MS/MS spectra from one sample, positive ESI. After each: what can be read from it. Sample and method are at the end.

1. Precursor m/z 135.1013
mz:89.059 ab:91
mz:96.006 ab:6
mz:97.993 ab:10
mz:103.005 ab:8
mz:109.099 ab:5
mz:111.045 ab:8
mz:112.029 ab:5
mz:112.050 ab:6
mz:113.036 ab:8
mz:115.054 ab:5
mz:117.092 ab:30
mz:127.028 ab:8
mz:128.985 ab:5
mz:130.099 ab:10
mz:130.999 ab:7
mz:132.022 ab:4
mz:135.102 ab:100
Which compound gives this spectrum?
Likely formula C6H14O3 ([M+H]+, ion C6H15O3+). Class: Organooxygen compounds. RT = 45 s.
Chance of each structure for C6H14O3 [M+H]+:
- 2-(2-Ethoxyethoxy)ethanol, CCOCCOCCO 0.28
- other 0.72
Peak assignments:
- m/z 135.102 C6H15O3+ (precursor)
- m/z 89.059 C4H9O2+

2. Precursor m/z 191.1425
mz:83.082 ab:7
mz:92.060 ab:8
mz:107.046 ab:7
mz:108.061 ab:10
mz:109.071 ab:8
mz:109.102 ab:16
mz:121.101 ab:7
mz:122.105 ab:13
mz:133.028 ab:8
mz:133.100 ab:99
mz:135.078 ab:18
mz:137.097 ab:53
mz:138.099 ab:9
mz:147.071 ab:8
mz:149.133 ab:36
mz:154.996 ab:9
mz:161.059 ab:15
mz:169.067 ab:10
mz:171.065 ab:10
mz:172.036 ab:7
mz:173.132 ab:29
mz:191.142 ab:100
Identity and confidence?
Composition C13H19O+; not identified further. RT = 171 s.
Chance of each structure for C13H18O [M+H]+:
- Megastigmatrienone, C=CC=CC1C(C)=CC(=O)CC1(C)C 0.17
- tricyclo[4.4.3.01,6]tridec-3-en-11-one, O=C1CCC23CC=CCC12CCCC3 0.15
- 4-(2,6,6-Trimethylcyclohexa-1,3-dienyl)but-3-en-2-one, CC(=O)C=CC1=C(C)C=CCC1(C)C 0.03
- other 0.65
Peak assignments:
- m/z 191.142 C13H19O+ (precursor)
- m/z 173.132 C13H17+
- m/z 149.133 C11H17+
- m/z 133.100 C10H13+
- m/z 121.101 C9H13+

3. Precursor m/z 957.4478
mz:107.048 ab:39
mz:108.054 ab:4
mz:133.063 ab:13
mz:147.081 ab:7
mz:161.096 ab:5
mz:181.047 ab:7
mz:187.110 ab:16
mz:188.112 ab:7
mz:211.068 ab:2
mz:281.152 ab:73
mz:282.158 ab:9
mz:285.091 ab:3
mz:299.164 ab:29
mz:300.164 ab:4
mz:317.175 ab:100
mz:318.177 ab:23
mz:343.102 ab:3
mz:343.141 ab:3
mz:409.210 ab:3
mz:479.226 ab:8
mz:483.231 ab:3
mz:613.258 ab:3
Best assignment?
Composition C50H69O18+; not identified further. RT = 181 s.
Chance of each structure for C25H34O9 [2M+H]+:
- OCC1OC(OC(CCc2ccc(O)cc2)CC(O)CCc2ccc(O)cc2)C(O)C(O)C1O 0.30
- other 0.70
Peak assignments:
- m/z 479.226 C25H35O9+
- m/z 317.175 C19H25O4+
- m/z 299.164 C19H23O3+
- m/z 281.152 C19H21O2+
- m/z 161.096 C11H13O+
- m/z 107.048 C7H7O+

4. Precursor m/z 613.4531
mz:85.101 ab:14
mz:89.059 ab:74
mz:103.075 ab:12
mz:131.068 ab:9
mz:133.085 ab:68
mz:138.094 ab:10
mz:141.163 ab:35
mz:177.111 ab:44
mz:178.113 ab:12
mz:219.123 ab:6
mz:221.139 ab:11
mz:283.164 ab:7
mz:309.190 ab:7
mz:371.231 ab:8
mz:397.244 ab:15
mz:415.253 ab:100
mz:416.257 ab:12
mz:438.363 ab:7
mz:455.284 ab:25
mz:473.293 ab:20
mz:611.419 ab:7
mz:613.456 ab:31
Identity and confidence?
Likely formula C31H64O11 ([M+H]+, ion C31H65O11+). Class: Organooxygen compounds. RT = 363 s.
Peak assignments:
- m/z 613.456 C31H65O11+ (precursor)
- m/z 473.293 C21H45O11+
- m/z 455.284 C21H43O10+
- m/z 415.253 C18H39O10+
- m/z 309.190 C14H29O7+
- m/z 219.123 C10H19O5+
- m/z 177.111 C8H17O4+
- m/z 141.163 C10H21+
- m/z 133.085 C6H13O3+
- m/z 103.075 C5H11O2+
- m/z 89.059 C4H9O2+
- m/z 85.101 C6H13+

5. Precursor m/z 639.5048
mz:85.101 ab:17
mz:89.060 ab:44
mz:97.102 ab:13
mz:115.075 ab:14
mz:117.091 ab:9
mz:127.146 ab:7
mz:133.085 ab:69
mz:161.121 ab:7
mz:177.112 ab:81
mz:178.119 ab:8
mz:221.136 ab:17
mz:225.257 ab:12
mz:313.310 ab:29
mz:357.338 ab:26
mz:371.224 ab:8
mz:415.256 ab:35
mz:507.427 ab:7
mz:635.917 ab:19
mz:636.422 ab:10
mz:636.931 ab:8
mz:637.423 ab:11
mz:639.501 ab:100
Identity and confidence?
Likely formula C34H70O10 ([M+H]+, ion C34H71O10+). Class: Organooxygen compounds. RT = 462 s.
Chance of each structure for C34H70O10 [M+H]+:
- CCCCCCCCCCCCCCCCOCCOCCOCCOCCOCCOCCOCCOCCOCCO 0.45
- other 0.55
Peak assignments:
- m/z 639.501 C34H71O10+ (precursor)
- m/z 313.310 C20H41O2+
- m/z 225.257 C16H33+
- m/z 117.091 C6H13O2+
- m/z 115.075 C6H11O2+
- m/z 85.101 C6H13+
